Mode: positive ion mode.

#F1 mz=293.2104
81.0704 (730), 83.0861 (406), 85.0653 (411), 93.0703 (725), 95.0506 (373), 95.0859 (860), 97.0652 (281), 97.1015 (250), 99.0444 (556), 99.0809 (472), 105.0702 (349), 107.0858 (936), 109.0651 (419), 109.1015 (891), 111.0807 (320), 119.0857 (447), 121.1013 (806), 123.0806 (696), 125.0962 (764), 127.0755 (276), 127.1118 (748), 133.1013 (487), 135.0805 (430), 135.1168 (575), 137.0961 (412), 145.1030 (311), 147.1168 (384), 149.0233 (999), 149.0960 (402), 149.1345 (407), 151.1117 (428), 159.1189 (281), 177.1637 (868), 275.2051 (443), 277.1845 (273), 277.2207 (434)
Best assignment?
Unassigned. Retention 4.5 min.

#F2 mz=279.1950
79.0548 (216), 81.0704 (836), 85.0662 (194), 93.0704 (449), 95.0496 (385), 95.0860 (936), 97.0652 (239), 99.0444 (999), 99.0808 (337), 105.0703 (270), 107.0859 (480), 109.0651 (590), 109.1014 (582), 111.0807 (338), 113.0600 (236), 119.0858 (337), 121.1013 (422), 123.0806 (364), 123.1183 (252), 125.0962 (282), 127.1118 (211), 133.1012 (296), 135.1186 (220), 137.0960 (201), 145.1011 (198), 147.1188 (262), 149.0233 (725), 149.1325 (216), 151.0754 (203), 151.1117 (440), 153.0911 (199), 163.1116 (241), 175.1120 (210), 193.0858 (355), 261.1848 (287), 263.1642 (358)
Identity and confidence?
Not annotated. Retention 4.5 min.

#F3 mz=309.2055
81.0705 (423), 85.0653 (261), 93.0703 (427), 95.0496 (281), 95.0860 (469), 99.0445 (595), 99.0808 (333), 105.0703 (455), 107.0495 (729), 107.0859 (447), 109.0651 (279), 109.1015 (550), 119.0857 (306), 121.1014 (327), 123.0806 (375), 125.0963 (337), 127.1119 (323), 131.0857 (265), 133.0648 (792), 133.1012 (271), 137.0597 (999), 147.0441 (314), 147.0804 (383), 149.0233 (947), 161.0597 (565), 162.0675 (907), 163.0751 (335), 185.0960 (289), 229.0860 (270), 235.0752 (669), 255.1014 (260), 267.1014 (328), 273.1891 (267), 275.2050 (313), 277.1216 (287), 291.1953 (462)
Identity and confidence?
Tentative composition C18H29O4+. (p = 0.79). Retention 4.5 min.

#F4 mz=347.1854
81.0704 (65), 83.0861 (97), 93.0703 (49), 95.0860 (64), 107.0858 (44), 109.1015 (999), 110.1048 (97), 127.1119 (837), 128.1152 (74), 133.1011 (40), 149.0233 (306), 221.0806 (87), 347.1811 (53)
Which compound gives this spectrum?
Fragment formulas: 127.1119 C8H15O+, 109.1015 C8H13+. The ion is C20H27O5+. (p = 0.99). Retention 4.6 min.

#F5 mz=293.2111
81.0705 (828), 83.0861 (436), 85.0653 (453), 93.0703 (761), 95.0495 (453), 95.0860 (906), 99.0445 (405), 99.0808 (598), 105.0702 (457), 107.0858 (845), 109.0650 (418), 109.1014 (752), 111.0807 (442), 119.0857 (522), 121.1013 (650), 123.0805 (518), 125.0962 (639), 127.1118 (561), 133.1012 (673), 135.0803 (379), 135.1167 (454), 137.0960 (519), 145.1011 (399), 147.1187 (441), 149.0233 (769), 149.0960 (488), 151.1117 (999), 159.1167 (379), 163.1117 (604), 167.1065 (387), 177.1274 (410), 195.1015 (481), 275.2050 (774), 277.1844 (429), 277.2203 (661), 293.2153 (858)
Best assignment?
No confident match or formula. Retention 4.7 min.

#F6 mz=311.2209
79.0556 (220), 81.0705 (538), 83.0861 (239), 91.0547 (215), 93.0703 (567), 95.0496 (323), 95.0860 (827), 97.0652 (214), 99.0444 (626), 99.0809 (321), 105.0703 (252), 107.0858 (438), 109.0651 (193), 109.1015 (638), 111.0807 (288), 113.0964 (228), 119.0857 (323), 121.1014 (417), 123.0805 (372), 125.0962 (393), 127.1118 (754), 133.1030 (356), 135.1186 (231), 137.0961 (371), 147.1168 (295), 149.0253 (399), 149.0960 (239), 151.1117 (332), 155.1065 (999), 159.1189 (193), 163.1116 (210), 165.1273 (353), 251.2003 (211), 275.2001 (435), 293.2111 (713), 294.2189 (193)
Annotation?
Fragments: 155.1065 C9H15O2+, 127.1118 C8H15O+, 95.0860 C7H11+. The ion is C18H31O4+. (p = 1.00). Retention 4.7 min.

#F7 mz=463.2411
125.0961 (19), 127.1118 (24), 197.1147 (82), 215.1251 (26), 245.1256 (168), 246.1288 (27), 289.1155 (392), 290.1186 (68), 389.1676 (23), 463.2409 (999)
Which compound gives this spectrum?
Unknown. Retention 4.7 min.

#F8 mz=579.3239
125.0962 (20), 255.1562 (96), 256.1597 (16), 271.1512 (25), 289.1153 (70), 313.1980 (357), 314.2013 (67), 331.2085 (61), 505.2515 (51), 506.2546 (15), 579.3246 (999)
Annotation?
Unknown. Retention 4.9 min.

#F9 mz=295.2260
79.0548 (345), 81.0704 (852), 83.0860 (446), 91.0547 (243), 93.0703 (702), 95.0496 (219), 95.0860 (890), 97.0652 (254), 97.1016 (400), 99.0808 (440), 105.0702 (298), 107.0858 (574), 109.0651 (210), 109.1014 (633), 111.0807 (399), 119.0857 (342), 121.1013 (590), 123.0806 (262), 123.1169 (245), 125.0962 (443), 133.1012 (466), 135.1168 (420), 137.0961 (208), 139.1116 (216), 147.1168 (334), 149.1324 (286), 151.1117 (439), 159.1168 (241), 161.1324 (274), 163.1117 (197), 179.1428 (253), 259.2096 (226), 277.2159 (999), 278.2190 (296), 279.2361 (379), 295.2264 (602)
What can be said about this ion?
Peaks explained: 277.2159 C18H29O2+, 95.0860 C7H11+, 81.0704 C6H9+. The ion is C18H31O3+. (p = 1.00). Retention 5.0 min.

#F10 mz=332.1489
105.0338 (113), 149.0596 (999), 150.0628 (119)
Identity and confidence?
Assigned ions: 149.0596 C9H9O2+, 105.0338 C7H5O+. Diethylene glycol dibenzoate, O=C(OCCOCCOC(=O)c1ccccc1)c1ccccc1; C18H18O5, [M+NH4]+. No standard was run. (p = 0.97). Retention 5.0 min.
Chance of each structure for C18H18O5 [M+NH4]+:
- Diethylene glycol dibenzoate, O=C(OCCOCCOC(=O)c1ccccc1)c1ccccc1 (97%)
- something else (3%)

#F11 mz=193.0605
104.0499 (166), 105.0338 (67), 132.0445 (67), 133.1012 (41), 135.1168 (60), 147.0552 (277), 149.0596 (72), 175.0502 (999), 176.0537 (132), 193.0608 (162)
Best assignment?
Fragments: 175.0502 C9H7N2O2+, 147.0552 C8H7N2O+, 104.0499 C7H6N+. The ion is C9H9N2O3+. (p = 1.00). Retention 5.1 min.

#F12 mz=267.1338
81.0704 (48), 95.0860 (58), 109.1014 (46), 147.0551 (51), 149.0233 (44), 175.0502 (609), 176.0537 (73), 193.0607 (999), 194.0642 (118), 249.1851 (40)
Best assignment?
Assigned ions: 193.0607 C9H9N2O3+, 95.0860 C7H11+. Likely formula C13H18N2O4 ([M+H]+, ion C13H19N2O4+). (p = 0.98). Retention 5.1 min.
Chance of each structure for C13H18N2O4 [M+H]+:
- N,N-bis(ethoxycarbonyl)-4-methyl-1,3-phenylenediamine, CCOC(=O)Nc1ccc(C)c(NC(=O)OCC)c1 (12%)
- something else (88%)

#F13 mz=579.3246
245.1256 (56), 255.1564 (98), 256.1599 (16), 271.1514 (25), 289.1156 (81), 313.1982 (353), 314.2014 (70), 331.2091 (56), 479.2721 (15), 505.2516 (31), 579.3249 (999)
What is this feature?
No confident match or formula. Retention 5.1 min.

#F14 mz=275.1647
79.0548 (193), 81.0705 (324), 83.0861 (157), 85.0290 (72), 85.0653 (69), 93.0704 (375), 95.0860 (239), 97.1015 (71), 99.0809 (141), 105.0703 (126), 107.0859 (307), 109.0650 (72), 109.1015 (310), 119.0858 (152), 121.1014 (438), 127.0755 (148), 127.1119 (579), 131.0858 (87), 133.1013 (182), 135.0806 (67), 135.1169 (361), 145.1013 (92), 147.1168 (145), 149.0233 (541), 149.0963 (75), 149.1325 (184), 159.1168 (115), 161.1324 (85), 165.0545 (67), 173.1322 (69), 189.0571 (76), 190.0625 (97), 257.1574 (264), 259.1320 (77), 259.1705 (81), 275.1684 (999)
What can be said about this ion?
Unassigned. Retention 5.1 min.

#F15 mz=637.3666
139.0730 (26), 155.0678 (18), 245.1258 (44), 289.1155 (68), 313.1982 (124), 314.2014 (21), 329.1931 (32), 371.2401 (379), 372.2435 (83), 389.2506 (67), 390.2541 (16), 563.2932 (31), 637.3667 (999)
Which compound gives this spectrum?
Not annotated. Retention 5.2 min.

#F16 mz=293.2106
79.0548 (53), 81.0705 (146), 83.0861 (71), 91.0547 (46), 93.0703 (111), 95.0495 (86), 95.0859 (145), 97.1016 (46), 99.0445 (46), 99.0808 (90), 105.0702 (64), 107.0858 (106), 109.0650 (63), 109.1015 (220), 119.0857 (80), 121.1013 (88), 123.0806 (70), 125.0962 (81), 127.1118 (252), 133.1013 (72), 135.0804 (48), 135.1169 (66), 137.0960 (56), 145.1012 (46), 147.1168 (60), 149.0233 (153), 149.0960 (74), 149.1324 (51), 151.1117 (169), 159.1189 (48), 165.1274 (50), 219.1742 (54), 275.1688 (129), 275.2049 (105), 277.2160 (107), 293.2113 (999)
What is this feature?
Fragment formulas: 151.1117 C10H15O+, 127.1118 C8H15O+, 109.1015 C8H13+. The ion is C18H29O3+. (p = 1.00). Retention 5.2 min.

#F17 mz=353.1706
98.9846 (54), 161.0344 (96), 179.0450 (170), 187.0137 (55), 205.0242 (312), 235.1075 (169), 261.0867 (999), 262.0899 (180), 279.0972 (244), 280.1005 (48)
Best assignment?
Unassigned. Retention 5.2 min.

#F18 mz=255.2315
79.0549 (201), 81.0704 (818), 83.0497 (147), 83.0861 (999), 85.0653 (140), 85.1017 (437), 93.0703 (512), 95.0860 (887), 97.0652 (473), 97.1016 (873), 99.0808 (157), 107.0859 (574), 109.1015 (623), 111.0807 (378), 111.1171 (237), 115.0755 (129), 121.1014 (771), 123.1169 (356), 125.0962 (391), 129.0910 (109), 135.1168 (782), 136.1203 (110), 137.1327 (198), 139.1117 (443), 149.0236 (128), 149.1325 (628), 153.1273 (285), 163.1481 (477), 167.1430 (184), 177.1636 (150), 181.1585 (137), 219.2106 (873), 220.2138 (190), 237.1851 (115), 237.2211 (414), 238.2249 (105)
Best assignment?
Assigned ions: 97.1016 C7H13+, 95.0860 C7H11+, 83.0861 C6H11+. The ion is C16H31O2+. Class: Fatty Acyls. (p = 1.00). Retention 5.2 min.

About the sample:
Listed for the study as a whole: Homo sapiens, environmental samples
Acquired on: Orbitrap (Q-Exactive)
Study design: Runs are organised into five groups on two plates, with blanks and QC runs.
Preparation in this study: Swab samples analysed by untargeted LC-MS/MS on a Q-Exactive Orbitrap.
Material: swab
Accession: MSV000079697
